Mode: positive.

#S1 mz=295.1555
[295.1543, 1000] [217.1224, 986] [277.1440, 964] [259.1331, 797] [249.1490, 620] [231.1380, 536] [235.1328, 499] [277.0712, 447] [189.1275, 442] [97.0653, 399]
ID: Ion formula C16H23O5+; adduct and structure open. RT 218 s.
Peak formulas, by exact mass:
  295.1543: precursor
  277.1440: C16H21O4+ (loss of H2O)
  259.1331: C16H19O3+ (loss of 2 H2O)
  249.1490: C15H21O3+ (loss of CH2O2)
  235.1328: C14H19O3+ (loss of C2H4O2)
  231.1380: C15H19O2+ (loss of CH2O2 + H2O)
  217.1224: C14H17O2+ (loss of C2H6O3)
  189.1275: C13H17O+
  97.0653: C6H9O+

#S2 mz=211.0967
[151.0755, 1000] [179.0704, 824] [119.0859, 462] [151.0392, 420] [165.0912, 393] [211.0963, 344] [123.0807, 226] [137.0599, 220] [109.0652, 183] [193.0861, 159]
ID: Ion formula C11H15O4+; adduct and structure open. RT 221 s.
Peak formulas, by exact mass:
  211.0963: precursor
  193.0861: C11H13O3+ (loss of H2O)
  179.0704: C10H11O3+ (loss of CH4O)
  165.0912: C10H13O2+ (loss of CH2O2)
  151.0755: C9H11O2+ (loss of C2H4O2)
  151.0392: C8H7O3+ (loss of C3H8O)
  137.0599: C8H9O2+ (loss of C3H6O2)
  123.0807: C8H11O+ (loss of C3H4O3)
  119.0859: C9H11+ (loss of C2H4O4)
  109.0652: C7H9O+

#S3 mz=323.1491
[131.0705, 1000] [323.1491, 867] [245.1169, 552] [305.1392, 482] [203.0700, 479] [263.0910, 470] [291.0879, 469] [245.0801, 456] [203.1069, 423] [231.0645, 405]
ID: Ion formula C17H23O6+; adduct and structure open. RT 226 s.
Peak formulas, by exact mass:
  323.1491: precursor
  305.1392: C17H21O5+ (loss of H2O)
  263.0910: C14H15O5+ (loss of C3H8O)
  245.1169: C15H17O3+ (loss of C2H6O3)
  203.1069: C13H15O2+
  203.0700: C12H11O3+
  131.0705: C6H11O3+

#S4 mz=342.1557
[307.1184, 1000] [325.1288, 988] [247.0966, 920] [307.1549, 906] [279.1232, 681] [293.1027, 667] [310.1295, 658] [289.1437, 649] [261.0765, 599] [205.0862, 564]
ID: Ion formula C16H24NO7+; adduct and structure open. RT 227 s.
Peak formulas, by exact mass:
  325.1288: C16H21O7+ (loss of NH3)
  310.1295: C15H20NO6+ (loss of CH4O)
  307.1184: C16H19O6+ (loss of H2O + NH3)
  293.1027: C15H17O6+ (loss of CH7NO)
  279.1232: C15H19O5+ (loss of CH5NO2)
  261.0765: C14H13O5+ (loss of C2H11NO2)
  247.0966: C14H15O4+ (loss of C2H9NO3)
  205.0862: C12H13O3+

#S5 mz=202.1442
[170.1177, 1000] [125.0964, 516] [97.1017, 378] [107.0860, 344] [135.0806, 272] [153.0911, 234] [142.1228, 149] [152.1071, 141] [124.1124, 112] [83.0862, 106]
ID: Likely formula C10H19NO3 ([M+H]+, ion C10H20NO3+). Class: Fatty Acyls. RT 228 s.
Possible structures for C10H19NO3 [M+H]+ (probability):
  methyl 9-amino-9-oxononanoate, COC(=O)CCCCCCCC(N)=O: 0.42
  10-amino-10-oxodecanoic acid, NC(=O)CCCCCCCCC(=O)O: 0.03
  8-amino-3,6-dimethyl-8-oxooctanoic acid, CC(CCC(C)CC(=O)O)CC(N)=O: 0.03
  something else: 0.52
Peak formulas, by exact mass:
  170.1177: C9H16NO2+ (loss of CH4O)
  153.0911: C9H13O2+ (loss of CH7NO)
  152.1071: C9H14NO+ (loss of CH6O2)
  142.1228: C8H16NO+ (loss of C2H4O2)
  135.0806: C9H11O+ (loss of CH9NO2)
  125.0964: C8H13O+ (loss of C2H7NO2)
  124.1124: C8H14N+ (loss of C2H6O3)
  107.0860: C8H11+ (loss of C2H9NO3)
  97.1017: C7H13+
  83.0862: C6H11+

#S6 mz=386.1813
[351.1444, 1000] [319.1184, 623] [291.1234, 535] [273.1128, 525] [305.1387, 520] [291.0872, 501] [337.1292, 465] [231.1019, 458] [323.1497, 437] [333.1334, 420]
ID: Likely formula C18H24O8 ([M+NH4]+, ion C18H28NO8+). RT 228 s.
Peak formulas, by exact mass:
  351.1444: C18H23O7+ (loss of H2O + NH3)
  337.1292: C17H21O7+ (loss of CH7NO)
  333.1334: C18H21O6+ (loss of 2 H2O + NH3)
  323.1497: C17H23O6+ (loss of CH5NO2)
  319.1184: C17H19O6+ (loss of CH9NO2)
  305.1387: C17H21O5+ (loss of CH7NO3)
  291.1234: C16H19O5+ (loss of C2H9NO3)
  291.0872: C15H15O6+ (loss of C3H13NO2)
  273.1128: C16H17O4+

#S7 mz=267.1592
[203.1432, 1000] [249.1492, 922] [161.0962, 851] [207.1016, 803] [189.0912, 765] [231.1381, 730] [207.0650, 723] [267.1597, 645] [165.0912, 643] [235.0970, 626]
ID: Ion formula C15H23O4+; adduct and structure open. RT 231 s.
Peak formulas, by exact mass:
  267.1597: precursor
  249.1492: C15H21O3+ (loss of H2O)
  231.1381: C15H19O2+ (loss of 2 H2O)
  207.1016: C12H15O3+ (loss of C3H8O)
  203.1432: C14H19O+ (loss of CH2O2 + H2O)
  189.0912: C12H13O2+ (loss of C3H10O2)
  165.0912: C10H13O2+
  161.0962: C11H13O+

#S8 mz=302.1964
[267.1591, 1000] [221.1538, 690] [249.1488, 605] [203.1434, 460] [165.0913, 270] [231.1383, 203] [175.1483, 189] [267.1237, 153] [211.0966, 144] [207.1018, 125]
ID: Likely formula C15H24O5 ([M+NH4]+, ion C15H28NO5+). RT 231 s.
Peak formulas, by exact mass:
  267.1591: C15H23O4+ (loss of H2O + NH3)
  249.1488: C15H21O3+ (loss of 2 H2O + NH3)
  231.1383: C15H19O2+ (loss of H9NO3)
  221.1538: C14H21O2+ (loss of CH7NO3)
  207.1018: C12H15O3+ (loss of C3H13NO2)
  203.1434: C14H19O+ (loss of CH9NO4)
  175.1483: C13H19+
  165.0913: C10H13O2+

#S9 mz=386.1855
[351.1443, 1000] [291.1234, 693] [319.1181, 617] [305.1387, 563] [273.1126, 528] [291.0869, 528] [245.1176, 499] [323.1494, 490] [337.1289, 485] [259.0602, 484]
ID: Unassigned. RT 232 s.

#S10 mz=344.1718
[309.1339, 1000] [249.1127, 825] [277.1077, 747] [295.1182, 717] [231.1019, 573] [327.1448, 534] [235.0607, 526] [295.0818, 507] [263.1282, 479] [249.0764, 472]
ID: Likely formula C16H22O7 ([M+NH4]+, ion C16H26NO7+). RT 233 s.
Peak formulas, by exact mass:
  327.1448: C16H23O7+ (loss of NH3)
  309.1339: C16H21O6+ (loss of H2O + NH3)
  295.1182: C15H19O6+ (loss of CH7NO)
  277.1077: C15H17O5+ (loss of CH9NO2)
  263.1282: C15H19O4+ (loss of CH7NO3)
  249.1127: C14H17O4+ (loss of C2H9NO3)
  249.0764: C13H13O5+ (loss of C3H13NO2)
  231.1019: C14H15O3+

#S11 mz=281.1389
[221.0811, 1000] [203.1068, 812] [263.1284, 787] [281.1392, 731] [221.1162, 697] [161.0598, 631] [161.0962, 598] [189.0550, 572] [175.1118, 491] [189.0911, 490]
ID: Ion formula C15H21O5+; adduct and structure open. RT 236 s.
Peak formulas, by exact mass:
  281.1392: precursor
  263.1284: C15H19O4+ (loss of H2O)
  221.0811: C12H13O4+ (loss of C3H8O)
  203.1068: C13H15O2+ (loss of C2H6O3)
  189.0911: C12H13O2+ (loss of C3H8O3)
  175.1118: C12H15O+
  161.0962: C11H13O+
  161.0598: C10H9O2+

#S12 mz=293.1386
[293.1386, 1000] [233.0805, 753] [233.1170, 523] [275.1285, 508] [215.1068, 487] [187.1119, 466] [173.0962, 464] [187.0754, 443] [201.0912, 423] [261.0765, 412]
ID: Ion formula C16H21O5+; adduct and structure open. RT 238 s.
Peak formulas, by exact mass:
  293.1386: precursor
  275.1285: C16H19O4+ (loss of H2O)
  233.1170: C14H17O3+ (loss of C2H4O2)
  233.0805: C13H13O4+ (loss of C3H8O)
  215.1068: C14H15O2+ (loss of C2H6O3)
  201.0912: C13H13O2+ (loss of C3H8O3)
  187.1119: C13H15O+
  187.0754: C12H11O2+
  173.0962: C12H13O+

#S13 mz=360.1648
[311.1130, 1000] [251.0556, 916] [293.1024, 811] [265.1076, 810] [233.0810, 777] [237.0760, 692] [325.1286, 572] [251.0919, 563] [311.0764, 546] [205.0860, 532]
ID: Likely formula C16H22O8 ([M+NH4]+, ion C16H26NO8+). RT 238 s.
Peak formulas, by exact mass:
  325.1286: C16H21O7+ (loss of H2O + NH3)
  311.1130: C15H19O7+ (loss of CH7NO)
  293.1024: C15H17O6+ (loss of CH9NO2)
  265.1076: C14H17O5+ (loss of C2H9NO3)
  251.0919: C13H15O5+
  233.0810: C13H13O4+

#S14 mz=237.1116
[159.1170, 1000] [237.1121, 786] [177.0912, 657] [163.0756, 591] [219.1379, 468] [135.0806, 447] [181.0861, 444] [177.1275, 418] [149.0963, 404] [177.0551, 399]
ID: Ion formula C13H17O4+; adduct and structure open. RT 238 s.
Peak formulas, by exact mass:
  237.1121: precursor
  181.0861: C10H13O3+ (loss of C3H4O)
  177.0912: C11H13O2+ (loss of C2H4O2)
  177.0551: C10H9O3+ (loss of C3H8O)
  163.0756: C10H11O2+ (loss of C3H6O2)
  159.1170: C12H15+ (loss of CH2O4)
  149.0963: C10H13O+ (loss of C3H4O3)
  135.0806: C9H11O+

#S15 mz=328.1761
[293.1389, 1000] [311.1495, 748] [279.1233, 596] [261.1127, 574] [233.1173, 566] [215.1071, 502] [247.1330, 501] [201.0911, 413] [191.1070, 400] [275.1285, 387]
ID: Likely formula C16H22O6 ([M+NH4]+, ion C16H26NO6+). RT 239 s.
Peak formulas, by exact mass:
  311.1495: C16H23O6+ (loss of NH3)
  293.1389: C16H21O5+ (loss of H2O + NH3)
  279.1233: C15H19O5+ (loss of CH7NO)
  275.1285: C16H19O4+ (loss of 2 H2O + NH3)
  261.1127: C15H17O4+ (loss of CH9NO2)
  247.1330: C15H19O3+ (loss of CH7NO3)
  233.1173: C14H17O3+ (loss of C2H9NO3)
  215.1071: C14H15O2+
  201.0911: C13H13O2+
  191.1070: C12H15O2+

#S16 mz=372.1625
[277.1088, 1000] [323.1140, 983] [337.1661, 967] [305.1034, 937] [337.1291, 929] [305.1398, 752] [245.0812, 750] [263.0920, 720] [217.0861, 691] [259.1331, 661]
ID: Likely formula C17H22O8 ([M+NH4]+, ion C17H26NO8+). RT 240 s.
Peak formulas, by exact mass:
  337.1291: C17H21O7+ (loss of H2O + NH3)
  323.1140: C16H19O7+ (loss of CH7NO)
  305.1034: C16H17O6+ (loss of CH9NO2)
  277.1088: C15H17O5+ (loss of C2H9NO3)
  263.0920: C14H15O5+
  259.1331: C16H19O3+
  245.0812: C14H13O4+

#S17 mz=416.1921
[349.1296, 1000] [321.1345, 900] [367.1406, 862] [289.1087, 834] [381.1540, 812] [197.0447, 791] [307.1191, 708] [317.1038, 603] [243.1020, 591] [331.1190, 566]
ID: Likely formula C19H26O9 ([M+NH4]+, ion C19H30NO9+). RT 245 s.
Peak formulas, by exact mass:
  381.1540: C19H25O8+ (loss of H2O + NH3)
  367.1406: C18H23O8+ (loss of CH7NO)
  349.1296: C18H21O7+ (loss of CH9NO2)
  331.1190: C18H19O6+ (loss of CH11NO3)
  321.1345: C17H21O6+ (loss of C2H9NO3)
  317.1038: C17H17O6+ (loss of C2H13NO3)
  307.1191: C16H19O6+
  289.1087: C16H17O5+
  197.0447: C9H9O5+

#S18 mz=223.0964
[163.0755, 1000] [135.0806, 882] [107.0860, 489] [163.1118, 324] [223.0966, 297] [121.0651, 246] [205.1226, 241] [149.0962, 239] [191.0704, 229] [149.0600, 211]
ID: Ion formula C12H15O4+; adduct and structure open. RT 247 s.
Peak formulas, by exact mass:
  223.0966: precursor
  191.0704: C11H11O3+ (loss of CH4O)
  163.0755: C10H11O2+ (loss of C2H4O2)
  149.0962: C10H13O+ (loss of C2H2O3)
  149.0600: C9H9O2+ (loss of C3H6O2)
  135.0806: C9H11O+ (loss of C3H4O3)
  121.0651: C8H9O+
  107.0860: C8H11+

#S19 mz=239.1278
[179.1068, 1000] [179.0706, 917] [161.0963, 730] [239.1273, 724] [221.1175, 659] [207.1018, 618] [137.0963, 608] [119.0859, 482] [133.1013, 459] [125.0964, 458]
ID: Ion formula C13H19O4+; adduct and structure open. RT 248 s.
Peak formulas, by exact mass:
  239.1273: precursor
  221.1175: C13H17O3+ (loss of H2O)
  207.1018: C12H15O3+ (loss of CH4O)
  179.1068: C11H15O2+ (loss of C2H4O2)
  179.0706: C10H11O3+ (loss of C3H8O)
  161.0963: C11H13O+ (loss of C2H6O3)
  137.0963: C9H13O+
  133.1013: C10H13+
  125.0964: C8H13O+
  119.0859: C9H11+

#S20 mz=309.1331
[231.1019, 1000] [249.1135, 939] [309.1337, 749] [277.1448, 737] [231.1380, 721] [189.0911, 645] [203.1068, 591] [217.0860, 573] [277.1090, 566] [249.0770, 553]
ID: Ion formula C16H21O6+; adduct and structure open. RT 250 s.
Peak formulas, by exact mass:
  309.1337: precursor
  277.1090: C15H17O5+ (loss of CH4O)
  249.1135: C14H17O4+ (loss of C2H4O2)
  249.0770: C13H13O5+ (loss of C3H8O)
  231.1380: C15H19O2+ (loss of CH2O4)
  231.1019: C14H15O3+ (loss of C2H6O3)
  217.0860: C13H13O3+ (loss of C3H8O3)
  203.1068: C13H15O2+
  189.0911: C12H13O2+

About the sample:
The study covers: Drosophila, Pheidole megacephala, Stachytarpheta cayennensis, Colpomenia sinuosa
Acquired on: Q Exactive
Preparation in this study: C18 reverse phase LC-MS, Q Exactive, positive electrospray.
Latitude and longitude as deposited: 21.64 N, 158.06 W
Method: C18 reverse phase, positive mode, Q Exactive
Extract: methanol (100%)
Material: seawater dissolved organic matter
Project: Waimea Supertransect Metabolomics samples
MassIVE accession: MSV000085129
